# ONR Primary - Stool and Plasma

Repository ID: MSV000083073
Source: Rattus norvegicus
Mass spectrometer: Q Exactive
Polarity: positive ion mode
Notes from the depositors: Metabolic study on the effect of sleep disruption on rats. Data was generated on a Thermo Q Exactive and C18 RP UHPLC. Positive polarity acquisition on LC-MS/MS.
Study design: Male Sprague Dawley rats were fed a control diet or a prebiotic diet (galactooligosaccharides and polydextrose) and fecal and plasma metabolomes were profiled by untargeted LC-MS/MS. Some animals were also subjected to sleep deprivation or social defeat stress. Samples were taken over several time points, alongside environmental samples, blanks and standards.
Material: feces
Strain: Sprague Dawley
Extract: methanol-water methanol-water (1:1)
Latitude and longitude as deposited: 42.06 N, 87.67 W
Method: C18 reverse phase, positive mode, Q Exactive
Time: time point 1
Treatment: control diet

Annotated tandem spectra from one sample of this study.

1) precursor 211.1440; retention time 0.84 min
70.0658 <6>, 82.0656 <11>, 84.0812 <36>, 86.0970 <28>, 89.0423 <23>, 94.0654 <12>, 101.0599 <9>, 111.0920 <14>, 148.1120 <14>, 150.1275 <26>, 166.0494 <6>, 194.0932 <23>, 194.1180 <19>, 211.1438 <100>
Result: Composition C11H19N2O2+; not identified further.
Fragment ions: 70.0658 C4H8N+; 82.0656 C5H8N+; 84.0812 C5H10N+; 86.0970 C5H12N+; 94.0654 C6H8N+; 101.0599 C5H9O2+; 111.0920 C6H11N2+; 148.1120 C10H14N+ (loss of CH5NO2); 150.1275 C10H16N+ (loss of CH3NO2); 194.1180 C11H16NO2+ (loss of NH3); 211.1438 precursor

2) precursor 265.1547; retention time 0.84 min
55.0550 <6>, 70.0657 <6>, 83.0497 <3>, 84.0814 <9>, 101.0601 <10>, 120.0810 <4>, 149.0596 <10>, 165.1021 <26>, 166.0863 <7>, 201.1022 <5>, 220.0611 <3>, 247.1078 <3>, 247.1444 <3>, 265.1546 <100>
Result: Composition C14H21N2O3+; not identified further.
Fragment ions: 55.0550 C4H7+; 70.0657 C4H8N+; 83.0497 C5H7O+; 84.0814 C5H10N+; 101.0601 C5H9O2+; 120.0810 C8H10N+; 149.0596 C9H9O2+; 165.1021 C9H13N2O+; 166.0863 C9H12NO2+ (loss of C5H9NO); 201.1022 C12H13N2O+ (loss of C2H8O2); 247.1444 C14H19N2O2+ (loss of H2O); 265.1546 precursor

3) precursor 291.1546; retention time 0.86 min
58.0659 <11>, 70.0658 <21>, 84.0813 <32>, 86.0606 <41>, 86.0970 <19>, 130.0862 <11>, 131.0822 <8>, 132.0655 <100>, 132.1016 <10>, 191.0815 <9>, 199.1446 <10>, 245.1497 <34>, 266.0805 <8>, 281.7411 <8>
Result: Ion C12H23N2O6+, likely [M+H]+ of C12H22N2O6; structure open. Likely class: Carboxylic acids and derivatives.
Fragment ions: 58.0659 C3H8N+; 70.0658 C4H8N+; 84.0813 C5H10N+; 86.0606 C4H8NO+; 86.0970 C5H12N+; 130.0862 C6H12NO2+; 131.0822 C5H11N2O2+; 132.0655 C5H10NO3+; 132.1016 C6H14NO2+; 191.0815 C10H11N2O2+; 199.1446 C10H19N2O2+ (loss of C2H4O4); 245.1497 C11H21N2O4+ (loss of CH2O2)

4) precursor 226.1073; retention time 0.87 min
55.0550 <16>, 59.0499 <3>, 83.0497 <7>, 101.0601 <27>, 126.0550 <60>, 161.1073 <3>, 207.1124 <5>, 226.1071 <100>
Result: Ion C11H16NO4+, likely [M+H]+ of C11H15NO4; structure open.
Ranked candidates for C11H15NO4 [M+H]+: 5-(3-hydroxy-2-methyl-4-oxo-1-pyridinyl)pentanoic acid, Cc1c(O)c(=O)ccn1CCCCC(=O)O: 17%; Cc1cc(O)cc(=O)n1CCCCC(=O)O (in silico): 6%; other: 77%
Fragment ions: 55.0550 C4H7+; 59.0499 C3H7O+; 83.0497 C5H7O+; 101.0601 C5H9O2+; 126.0550 C6H8NO2+; 226.1071 precursor

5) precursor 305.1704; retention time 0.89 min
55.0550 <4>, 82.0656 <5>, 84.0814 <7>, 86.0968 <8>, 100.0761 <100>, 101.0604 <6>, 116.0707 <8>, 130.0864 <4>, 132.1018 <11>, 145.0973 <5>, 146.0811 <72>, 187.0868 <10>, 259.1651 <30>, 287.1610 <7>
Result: Ion C13H25N2O6+, likely [M+H]+ of C13H24N2O6; structure open. Likely class: Carboxylic acids and derivatives.
Ranked candidates for C13H24N2O6 [M+H]+: CCC(C)C(NC(=O)C(NC(C)C(=O)O)C(C)O)C(=O)O (in silico): 5%; CCC(C)C(NC(=O)C(C)NC(C(=O)O)C(C)O)C(=O)O (in silico): 5%; other: 90%
Fragment ions: 55.0550 C4H7+; 82.0656 C5H8N+; 84.0814 C5H10N+; 86.0968 C5H12N+; 100.0761 C5H10NO+; 101.0604 C5H9O2+; 116.0707 C5H10NO2+; 130.0864 C6H12NO2+; 132.1018 C6H14NO2+; 145.0973 C6H13N2O2+; 146.0811 C6H12NO3+; 187.0868 C11H11N2O+; 259.1651 C12H23N2O4+ (loss of CH2O2); 287.1610 C13H23N2O5+ (loss of H2O)

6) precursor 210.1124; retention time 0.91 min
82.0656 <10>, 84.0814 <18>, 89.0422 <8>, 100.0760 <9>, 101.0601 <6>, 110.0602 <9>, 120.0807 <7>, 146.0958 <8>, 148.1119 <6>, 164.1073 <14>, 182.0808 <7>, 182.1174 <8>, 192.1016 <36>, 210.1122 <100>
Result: Ion C11H16NO3+, likely [M+H]+ of C11H15NO3; structure open.
Fragment ions: 82.0656 C5H8N+; 84.0814 C5H10N+; 100.0760 C5H10NO+; 101.0601 C5H9O2+; 110.0602 C6H8NO+; 120.0807 C8H10N+ (loss of C3H6O3); 146.0958 C10H12N+ (loss of CH2O2 + H2O); 148.1119 C10H14N+ (loss of CH2O3); 164.1073 C10H14NO+ (loss of CH2O2); 182.0808 C9H12NO3+ (loss of C2H4); 182.1174 C10H16NO2+ (loss of CO); 192.1016 C11H14NO2+ (loss of H2O); 210.1122 precursor

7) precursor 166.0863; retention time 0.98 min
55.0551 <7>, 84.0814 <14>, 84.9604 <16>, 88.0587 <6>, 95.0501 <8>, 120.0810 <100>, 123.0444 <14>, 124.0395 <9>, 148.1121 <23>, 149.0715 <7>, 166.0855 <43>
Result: Ion C9H12NO2+, likely [M+H]+ of C9H11NO2; structure open.
Ranked candidates for C9H11NO2 [M+H]+: Phenylalanine, NC(Cc1ccccc1)C(=O)O: 47%; other: 53%
Fragment ions: 55.0551 C4H7+; 84.0814 C5H10N+ (loss of C4H2O2); 95.0501 C6H7O+ (loss of C3H5NO); 120.0810 C8H10N+ (loss of CH2O2); 123.0444 C7H7O2+ (loss of C2H5N); 124.0395 C6H6NO2+ (loss of C3H6); 166.0855 precursor

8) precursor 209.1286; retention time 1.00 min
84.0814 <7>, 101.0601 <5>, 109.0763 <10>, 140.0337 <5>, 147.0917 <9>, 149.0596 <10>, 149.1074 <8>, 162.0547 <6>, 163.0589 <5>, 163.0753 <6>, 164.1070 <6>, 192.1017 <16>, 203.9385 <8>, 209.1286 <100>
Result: Composition C11H17N2O2+; not identified further.
Fragment ions: 84.0814 C5H10N+; 101.0601 C5H9O2+; 109.0763 C6H9N2+; 147.0917 C9H11N2+ (loss of C2H6O2); 149.0596 C9H9O2+ (loss of C2H8N2); 149.1074 C9H13N2+ (loss of C2H4O2); 163.0753 C10H11O2+ (loss of CH6N2); 164.1070 C10H14NO+ (loss of CH3NO); 192.1017 C11H14NO2+ (loss of NH3); 209.1286 precursor

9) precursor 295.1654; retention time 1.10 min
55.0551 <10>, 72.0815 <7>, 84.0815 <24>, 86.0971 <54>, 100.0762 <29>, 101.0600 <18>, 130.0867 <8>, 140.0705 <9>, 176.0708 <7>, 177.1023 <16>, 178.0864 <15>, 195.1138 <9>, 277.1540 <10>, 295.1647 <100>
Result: Ion C15H23N2O4+, likely [M+H]+ of C15H22N2O4; structure open. Likely class: Carboxylic acids and derivatives.
Ranked candidates for C15H22N2O4 [M+H]+: 2-(6-aminohexanoylamino)-3-(4-hydroxyphenyl)propanoic acid, NCCCCCC(=O)NC(Cc1ccc(O)cc1)C(=O)O: 6%; H-Leu-Tyr-OH, CC(C)CC(N)C(=O)NC(Cc1ccc(O)cc1)C(=O)O: 4%; other: 90%
Fragment ions: 55.0551 C4H7+; 72.0815 C4H10N+; 84.0815 C5H10N+; 86.0971 C5H12N+; 100.0762 C5H10NO+; 101.0600 C5H9O2+; 130.0867 C6H12NO2+; 140.0705 C7H10NO2+; 176.0708 C10H10NO2+; 177.1023 C10H13N2O+; 178.0864 C10H12NO2+; 195.1138 C10H15N2O2+; 277.1540 C15H21N2O3+ (loss of H2O); 295.1647 precursor

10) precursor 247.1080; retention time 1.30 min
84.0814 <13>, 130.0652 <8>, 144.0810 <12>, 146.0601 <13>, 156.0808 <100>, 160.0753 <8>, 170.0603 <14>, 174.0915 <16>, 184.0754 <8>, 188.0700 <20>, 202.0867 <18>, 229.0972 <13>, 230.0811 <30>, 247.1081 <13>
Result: Ion C13H15N2O3+, likely [M+H]+ of C13H14N2O3; structure open.
Ranked candidates for C13H14N2O3 [M+H]+: O=C(O)C1Cc2c([nH]c3ccccc23)C(CO)N1: 43%; 2-amino-5-(1H-indol-3-yl)-4-oxopentanoic acid, NC(CC(=O)Cc1c[nH]c2ccccc12)C(=O)O: 4%; other: 53%
Fragment ions: 84.0814 C5H10N+; 130.0652 C9H8N+; 144.0810 C10H10N+; 146.0601 C9H8NO+; 156.0808 C11H10N+ (loss of C2H5NO3); 160.0753 C10H10NO+ (loss of C3H5NO2); 170.0603 C11H8NO+ (loss of C2H7NO2); 174.0915 C11H12NO+ (loss of C2H3NO2); 184.0754 C12H10NO+ (loss of CH5NO2); 188.0700 C11H10NO2+ (loss of C2H5NO); 202.0867 C12H12NO2+ (loss of CH3NO); 229.0972 C13H13N2O2+ (loss of H2O); 230.0811 C13H12NO3+ (loss of NH3); 247.1081 precursor

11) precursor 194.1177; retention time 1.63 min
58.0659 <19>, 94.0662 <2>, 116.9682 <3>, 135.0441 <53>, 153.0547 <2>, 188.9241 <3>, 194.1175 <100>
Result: Composition C11H16NO2+; not identified further.
Ranked candidates: (3-carboxyphenyl)methyl-trimethylazanium, C[N+](C)(C)Cc1cccc(C(=O)O)c1 as [M]+: 19%; (4-carboxyphenyl)methyl-trimethylazanium, C[N+](C)(C)Cc1ccc(C(=O)O)cc1 as [M]+: 19%; 1,3-Benzodioxolylbutanamine, CCC(N)Cc1ccc2c(c1)OCO2 as [M+H]+: 5%; other: 57%
Fragment ions: 58.0659 C3H8N+; 94.0662 C6H8N+; 135.0441 C8H7O2+ (loss of C3H9N); 194.1175 precursor

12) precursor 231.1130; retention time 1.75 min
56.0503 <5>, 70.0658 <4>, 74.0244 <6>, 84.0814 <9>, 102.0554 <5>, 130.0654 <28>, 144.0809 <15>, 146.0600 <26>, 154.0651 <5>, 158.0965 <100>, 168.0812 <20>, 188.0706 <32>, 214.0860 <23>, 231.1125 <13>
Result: [M+H]+ of Tetrahydroharman-3-carboxylic acid (C13H14N2O2); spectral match. CC1NC(C(=O)O)Cc2c1[nH]c1ccccc21. Compound class: Alkaloids and derivatives / Harmala alkaloids.
Fragment ions: 56.0503 C3H6N+; 74.0244 C2H4NO2+; 102.0554 C4H8NO2+; 130.0654 C9H8N+ indolylmethyl (quinolinium); 144.0809 C10H10N+ (loss of C3H5NO2); 146.0600 C9H8NO+ (loss of C4H7NO); 154.0651 C11H8N+ (loss of C2H7NO2); 158.0965 C11H12N+ (loss of C2H3NO2); 168.0812 C12H10N+ (loss of CH5NO2); 188.0706 C11H10NO2+ (loss of C2H5N); 214.0860 C13H12NO2+ (loss of NH3); 231.1125 precursor

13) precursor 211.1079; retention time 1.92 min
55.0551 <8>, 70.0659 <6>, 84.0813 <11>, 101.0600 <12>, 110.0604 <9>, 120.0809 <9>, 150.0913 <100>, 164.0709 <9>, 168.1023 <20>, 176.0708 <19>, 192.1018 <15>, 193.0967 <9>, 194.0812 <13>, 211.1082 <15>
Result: Composition C10H15N2O3+; not identified further.
Fragment ions: 55.0551 C4H7+; 70.0659 C4H8N+; 84.0813 C5H10N+; 101.0600 C5H9O2+; 110.0604 C6H8NO+; 120.0809 C8H10N+ (loss of C2H5NO3); 150.0913 C9H12NO+ (loss of CH3NO2); 164.0709 C9H10NO2+ (loss of CH5NO); 168.1023 C9H14NO2+ (loss of HNCO); 176.0708 C10H10NO2+ (loss of H2O + NH3); 193.0967 C10H13N2O2+ (loss of H2O); 194.0812 C10H12NO3+ (loss of NH3); 211.1082 precursor

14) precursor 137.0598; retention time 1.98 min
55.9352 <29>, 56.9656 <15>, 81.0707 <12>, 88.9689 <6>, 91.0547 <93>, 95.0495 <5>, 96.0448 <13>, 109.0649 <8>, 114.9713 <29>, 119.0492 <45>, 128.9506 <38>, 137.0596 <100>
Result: Ion C8H9O2+, likely [M+H]+ of C8H8O2; structure open.
Ranked candidates for C8H8O2 [M+H]+: Phenylacetic acid, O=C(O)Cc1ccccc1: 34%; 2'-Hydroxyacetophenone, CC(=O)c1ccccc1O: 5%; 3,4-Dihydroxystyrene, C=Cc1ccc(O)c(O)c1: 4%; other: 57%
Fragment ions: 81.0707 C6H9+ (loss of C2O2); 91.0547 C7H7+ (loss of CH2O2); 95.0495 C6H7O+ (loss of C2H2O); 109.0649 C7H9O+ (loss of CO); 119.0492 C8H7O+ (loss of H2O); 137.0596 precursor

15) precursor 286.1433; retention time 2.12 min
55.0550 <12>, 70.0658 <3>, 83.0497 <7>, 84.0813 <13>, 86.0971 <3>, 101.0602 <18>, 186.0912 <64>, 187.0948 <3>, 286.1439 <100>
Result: Composition C17H20NO3+; not identified further.
Fragment ions: 55.0550 C4H7+; 70.0658 C4H8N+; 83.0497 C5H7O+; 84.0813 C5H10N+; 86.0971 C5H12N+; 101.0602 C5H9O2+; 186.0912 C12H12NO+; 286.1439 precursor

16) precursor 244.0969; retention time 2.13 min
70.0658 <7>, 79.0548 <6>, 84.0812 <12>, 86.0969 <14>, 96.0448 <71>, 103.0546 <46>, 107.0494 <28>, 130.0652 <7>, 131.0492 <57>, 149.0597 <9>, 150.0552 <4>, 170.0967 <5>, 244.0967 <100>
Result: Composition C14H14NO3+; not identified further.
Ranked candidates for C14H14NO3 [M]+: 2-(3-hydroxypyridin-1-ium-1-yl)-3-phenylpropanoate, O=C(O)C(Cc1ccccc1)[n+]1cccc(O)c1: 30%; other: 70%
Fragment ions: 70.0658 C4H8N+; 79.0548 C6H7+; 96.0448 C5H6NO+; 103.0546 C8H7+; 107.0494 C7H7O+; 130.0652 C9H8N+; 131.0492 C9H7O+; 149.0597 C9H9O2+ (loss of C5H5NO); 150.0552 C8H8NO2+ (loss of C6H6O); 170.0967 C12H12N+ (loss of C2H2O3); 244.0967 precursor

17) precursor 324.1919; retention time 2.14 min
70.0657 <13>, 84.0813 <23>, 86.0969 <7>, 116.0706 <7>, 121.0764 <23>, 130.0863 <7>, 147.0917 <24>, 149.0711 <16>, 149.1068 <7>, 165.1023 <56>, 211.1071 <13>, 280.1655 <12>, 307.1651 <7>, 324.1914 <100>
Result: Level 4: C16H25N3O4 | [M+H]+.
Fragment ions: 70.0657 C4H8N+; 84.0813 C5H10N+; 86.0969 C5H12N+; 116.0706 C5H10NO2+; 121.0764 C7H9N2+; 130.0863 C6H12NO2+; 147.0917 C9H11N2+; 149.0711 C8H9N2O+; 149.1068 C9H13N2+; 165.1023 C9H13N2O+; 211.1071 C10H15N2O3+; 280.1655 C14H22N3O3+ (loss of C2H4O); 307.1651 C16H23N2O4+ (loss of NH3); 324.1914 precursor

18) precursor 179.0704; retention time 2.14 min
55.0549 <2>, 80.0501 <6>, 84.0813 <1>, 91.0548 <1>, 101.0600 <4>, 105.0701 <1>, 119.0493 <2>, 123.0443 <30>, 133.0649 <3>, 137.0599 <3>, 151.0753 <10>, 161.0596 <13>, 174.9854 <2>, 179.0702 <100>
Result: Ion C10H11O3+, likely [M+H]+ of C10H10O3; structure open.
Ranked candidates for C10H10O3 [M+H]+: 5,6-dihydroxy-2-methyl-2,3-dihydroinden-1-one, CC1Cc2cc(O)c(O)cc2C1=O: 17%; 3-(3,4-dihydroxyphenyl)-2-methylprop-2-enal, CC(C=O)=Cc1ccc(O)c(O)c1: 4%; 6,7-dihydroxy-3,4-dihydro-2H-naphthalen-1-one, O=C1CCCc2cc(O)c(O)cc21: 3%; other: 76%
Fragment ions: 55.0549 C4H7+; 91.0548 C7H7+ (loss of C3H4O3); 105.0701 C8H9+ (loss of C2H2O3); 119.0493 C8H7O+ (loss of C2H4O2); 123.0443 C7H7O2+ (loss of C3H4O); 133.0649 C9H9O+ (loss of CH2O2); 137.0599 C8H9O2+ (loss of C2H2O); 151.0753 C9H11O2+ (loss of CO); 161.0596 C10H9O2+ (loss of H2O); 179.0702 precursor

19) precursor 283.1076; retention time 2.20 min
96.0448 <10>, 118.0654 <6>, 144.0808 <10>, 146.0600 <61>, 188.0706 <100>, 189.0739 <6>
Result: Composition C16H15N2O3+; not identified further.
Ranked candidates for C16H15N2O3 [M]+: O=C(O)C(Cc1c[nH]c2ccccc12)[n+]1cccc(O)c1 (in silico): 23%; other: 77%
Fragment ions: 96.0448 C5H6NO+; 118.0654 C8H8N+; 144.0808 C10H10N+; 146.0600 C9H8NO+; 188.0706 C11H10NO2+ (loss of C5H5NO)

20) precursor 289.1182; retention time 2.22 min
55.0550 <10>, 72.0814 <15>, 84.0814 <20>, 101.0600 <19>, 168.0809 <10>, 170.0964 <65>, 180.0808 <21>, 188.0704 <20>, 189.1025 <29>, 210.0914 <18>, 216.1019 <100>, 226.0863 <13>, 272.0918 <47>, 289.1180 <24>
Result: Ion C15H17N2O4+, likely [M+H]+ of C15H16N2O4; structure open.
Ranked candidates for C15H16N2O4 [M+H]+: O=C(O)CCC1NC(C(=O)O)Cc2c1[nH]c1ccccc21: 27%; other: 73%
Fragment ions: 55.0550 C4H7+; 72.0814 C4H10N+; 84.0814 C5H10N+; 101.0600 C5H9O2+; 168.0809 C12H10N+; 170.0964 C12H12N+; 180.0808 C13H10N+; 188.0704 C11H10NO2+; 189.1025 C11H13N2O+; 210.0914 C14H12NO+ (loss of CH5NO3); 216.1019 C13H14NO2+ (loss of C2H3NO2); 226.0863 C14H12NO2+ (loss of CH5NO2); 272.0918 C15H14NO4+ (loss of NH3); 289.1180 precursor

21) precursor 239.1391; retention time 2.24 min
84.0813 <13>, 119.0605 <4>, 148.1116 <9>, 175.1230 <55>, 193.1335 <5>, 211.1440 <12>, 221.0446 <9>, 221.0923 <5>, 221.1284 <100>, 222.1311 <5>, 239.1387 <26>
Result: Ion C12H19N2O3+, likely [M+H]+ of C12H18N2O3; structure open. Likely class: Carboxylic acids and derivatives.
Fragment ions: 84.0813 C5H10N+; 119.0605 C7H7N2+; 148.1116 C10H14N+ (loss of C2H5NO3); 175.1230 C11H15N2+ (loss of CH2O2 + H2O); 193.1335 C11H17N2O+ (loss of CH2O2); 211.1440 C11H19N2O2+ (loss of CO); 221.1284 C12H17N2O2+ (loss of H2O); 239.1387 precursor

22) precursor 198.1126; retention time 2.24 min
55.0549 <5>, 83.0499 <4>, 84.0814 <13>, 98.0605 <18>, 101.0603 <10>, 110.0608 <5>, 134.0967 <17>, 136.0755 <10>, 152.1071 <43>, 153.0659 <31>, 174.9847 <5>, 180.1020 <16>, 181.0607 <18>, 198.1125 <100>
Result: Composition C10H16NO3+; not identified further.
Fragment ions: 55.0549 C4H7+; 83.0499 C5H7O+; 84.0814 C5H10N+; 98.0605 C5H8NO+; 101.0603 C5H9O2+ (loss of C5H7NO); 110.0608 C6H8NO+ (loss of C4H8O2); 134.0967 C9H12N+ (loss of CH2O2 + H2O); 136.0755 C8H10NO+ (loss of C2H6O2); 152.1071 C9H14NO+ (loss of CH2O2); 180.1020 C10H14NO2+ (loss of H2O); 198.1125 precursor

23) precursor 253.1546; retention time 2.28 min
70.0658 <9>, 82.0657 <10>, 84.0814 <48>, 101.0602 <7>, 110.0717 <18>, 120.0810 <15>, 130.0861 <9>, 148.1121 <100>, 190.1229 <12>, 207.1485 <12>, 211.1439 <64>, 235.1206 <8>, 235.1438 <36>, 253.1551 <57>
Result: Ion C13H21N2O3+, likely [M+H]+ of C13H20N2O3; structure open. Likely class: Carboxylic acids and derivatives.
Fragment ions: 70.0658 C4H8N+; 82.0657 C5H8N+; 84.0814 C5H10N+; 101.0602 C5H9O2+; 120.0810 C8H10N+; 130.0861 C6H12NO2+; 148.1121 C10H14N+; 190.1229 C12H16NO+ (loss of CH5NO2); 211.1439 C11H19N2O2+ (loss of C2H2O); 235.1438 C13H19N2O2+ (loss of H2O); 253.1551 precursor

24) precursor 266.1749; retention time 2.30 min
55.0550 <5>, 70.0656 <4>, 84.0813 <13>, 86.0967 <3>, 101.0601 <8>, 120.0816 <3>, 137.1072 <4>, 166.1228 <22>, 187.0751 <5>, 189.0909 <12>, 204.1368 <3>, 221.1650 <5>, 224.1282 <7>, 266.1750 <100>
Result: Composition C15H24NO3+; not identified further.
Fragment ions: 55.0550 C4H7+; 70.0656 C4H8N+; 84.0813 C5H10N+; 86.0967 C5H12N+; 101.0601 C5H9O2+; 120.0816 C8H10N+; 166.1228 C10H16NO+; 189.0909 C12H13O2+ (loss of C3H11NO); 224.1282 C12H18NO3+ (loss of C3H6); 266.1750 precursor

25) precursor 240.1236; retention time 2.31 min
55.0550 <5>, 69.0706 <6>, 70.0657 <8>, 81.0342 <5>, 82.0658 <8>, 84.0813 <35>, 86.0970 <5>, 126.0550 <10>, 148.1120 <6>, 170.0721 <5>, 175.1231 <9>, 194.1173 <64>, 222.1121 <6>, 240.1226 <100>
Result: Ion C12H18NO4+, likely [M+H]+ of C12H17NO4; structure open. Likely class: Carboxylic acids and derivatives.
Fragment ions: 55.0550 C4H7+; 69.0706 C5H9+; 70.0657 C4H8N+; 81.0342 C5H5O+; 82.0658 C5H8N+; 84.0813 C5H10N+; 86.0970 C5H12N+; 126.0550 C6H8NO2+; 148.1120 C10H14N+ (loss of C2H4O4); 194.1173 C11H16NO2+ (loss of CH2O2); 222.1121 C12H16NO3+ (loss of H2O); 240.1226 precursor

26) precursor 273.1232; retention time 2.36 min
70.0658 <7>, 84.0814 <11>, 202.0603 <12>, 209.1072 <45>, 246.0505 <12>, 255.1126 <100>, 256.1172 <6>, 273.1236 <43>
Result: Ion C15H17N2O3+, likely [M+H]+ of C15H16N2O3; structure open. Likely class: Carboxylic acids and derivatives.
Fragment ions: 70.0658 C4H8N+; 84.0814 C5H10N+; 209.1072 C14H13N2+ (loss of CH2O2 + H2O); 255.1126 C15H15N2O2+ (loss of H2O); 273.1236 precursor

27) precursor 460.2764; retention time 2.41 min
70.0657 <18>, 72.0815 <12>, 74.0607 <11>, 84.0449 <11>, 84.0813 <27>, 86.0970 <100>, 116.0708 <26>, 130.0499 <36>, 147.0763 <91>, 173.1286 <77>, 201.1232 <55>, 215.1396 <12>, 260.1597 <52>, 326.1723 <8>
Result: Ion C20H38N5O7+, likely [M+H]+ of C20H37N5O7; structure open.
Fragment ions: 70.0657 C4H8N+; 72.0815 C4H10N+; 74.0607 C3H8NO+; 84.0449 C4H6NO+; 84.0813 C5H10N+; 86.0970 C5H12N+; 116.0708 C5H10NO2+; 130.0499 C5H8NO3+; 147.0763 C5H11N2O3+; 173.1286 C8H17N2O2+; 201.1232 C9H17N2O3+; 215.1396 C10H19N2O3+; 326.1723 C15H24N3O5+

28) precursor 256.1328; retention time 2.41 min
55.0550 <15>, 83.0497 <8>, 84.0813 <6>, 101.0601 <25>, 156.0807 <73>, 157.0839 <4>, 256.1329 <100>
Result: Ion C16H18NO2+, likely [M]+ of C16H18NO2; structure open. Likely class: Pyridines and derivatives.
Ranked candidates for C16H18NO2 [M]+: O=C(O)CCCC[n+]1ccc(-c2ccccc2)cc1 (in silico): 18%; O=C(O)CCCC[n+]1cccc(-c2ccccc2)c1 (in silico): 3%; other: 79%
Fragment ions: 55.0550 C4H7+; 83.0497 C5H7O+; 84.0813 C5H10N+; 101.0601 C5H9O2+; 156.0807 C11H10N+; 256.1329 precursor

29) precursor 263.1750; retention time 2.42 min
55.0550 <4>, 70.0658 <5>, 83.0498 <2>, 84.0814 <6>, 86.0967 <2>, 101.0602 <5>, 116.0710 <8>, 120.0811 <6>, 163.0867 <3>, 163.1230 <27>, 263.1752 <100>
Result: Composition C15H23N2O2+; not identified further.
Fragment ions: 55.0550 C4H7+; 70.0658 C4H8N+; 83.0498 C5H7O+; 84.0814 C5H10N+; 86.0967 C5H12N+; 101.0602 C5H9O2+; 116.0710 C5H10NO2+; 120.0811 C8H10N+; 163.0867 C9H11N2O+; 163.1230 C10H15N2+; 263.1752 precursor

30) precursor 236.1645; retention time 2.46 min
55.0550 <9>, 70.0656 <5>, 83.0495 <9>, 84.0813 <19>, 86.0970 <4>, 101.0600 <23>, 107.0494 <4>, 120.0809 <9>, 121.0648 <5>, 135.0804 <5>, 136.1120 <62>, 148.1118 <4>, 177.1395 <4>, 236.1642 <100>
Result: Composition C14H22NO2+; not identified further.
Fragment ions: 55.0550 C4H7+; 70.0656 C4H8N+; 83.0495 C5H7O+; 84.0813 C5H10N+; 86.0970 C5H12N+; 101.0600 C5H9O2+; 107.0494 C7H7O+; 120.0809 C8H10N+; 121.0648 C8H9O+; 135.0804 C9H11O+; 136.1120 C9H14N+; 148.1118 C10H14N+ (loss of C4H8O2); 236.1642 precursor
